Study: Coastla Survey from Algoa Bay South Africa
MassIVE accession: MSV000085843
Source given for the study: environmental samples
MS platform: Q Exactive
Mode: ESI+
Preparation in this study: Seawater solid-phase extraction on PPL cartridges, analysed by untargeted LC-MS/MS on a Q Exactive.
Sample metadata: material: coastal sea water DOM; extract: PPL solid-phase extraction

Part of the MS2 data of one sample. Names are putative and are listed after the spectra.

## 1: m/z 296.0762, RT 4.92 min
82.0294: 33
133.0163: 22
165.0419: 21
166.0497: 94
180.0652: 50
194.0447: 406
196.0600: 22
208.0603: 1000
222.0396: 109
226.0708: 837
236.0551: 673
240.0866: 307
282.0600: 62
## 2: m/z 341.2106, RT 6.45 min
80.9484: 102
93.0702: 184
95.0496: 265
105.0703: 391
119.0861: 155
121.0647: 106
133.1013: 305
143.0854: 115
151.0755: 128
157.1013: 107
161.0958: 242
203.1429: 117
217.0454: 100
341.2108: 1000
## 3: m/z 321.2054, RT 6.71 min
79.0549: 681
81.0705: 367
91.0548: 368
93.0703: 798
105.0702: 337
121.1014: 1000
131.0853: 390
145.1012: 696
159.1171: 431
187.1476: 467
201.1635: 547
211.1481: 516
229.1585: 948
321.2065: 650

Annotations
1 (296.0762): Ion formula probably C13H14NO7+.
Peak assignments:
- m/z 166.0497 C8H8NO3+
- m/z 180.0652 C9H10NO3+
- m/z 194.0447 C9H8NO4+
- m/z 208.0603 C10H10NO4+
- m/z 222.0396 C10H8NO5+
- m/z 226.0708 C10H12NO5+
- m/z 236.0551 C11H10NO5+
- m/z 240.0866 C11H14NO5+
2 (341.2106): Ion formula C22H29O3+; adduct and structure open. Estimated probability 1.00.
Peak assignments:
- m/z 93.0702 C7H9+
- m/z 95.0496 C6H7O+
- m/z 105.0703 C8H9+
- m/z 119.0861 C9H11+
- m/z 121.0647 C8H9O+
- m/z 143.0854 C11H11+
- m/z 151.0755 C9H11O2+
- m/z 157.1013 C12H13+
- m/z 161.0958 C11H13O+
- m/z 203.1429 C14H19O+
- m/z 341.2108 C22H29O3+ (precursor)
3 (321.2054): Ion formula C19H29O4+; adduct and structure open.
Peak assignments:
- m/z 79.0549 C6H7+
- m/z 81.0705 C6H9+
- m/z 91.0548 C7H7+
- m/z 93.0703 C7H9+
- m/z 105.0702 C8H9+
- m/z 131.0853 C10H11+
- m/z 145.1012 C11H13+
- m/z 159.1171 C12H15+
- m/z 187.1476 C14H19+
- m/z 201.1635 C15H21+
- m/z 211.1481 C16H19+
- m/z 229.1585 C16H21O+
- m/z 321.2065 C19H29O4+ (precursor)
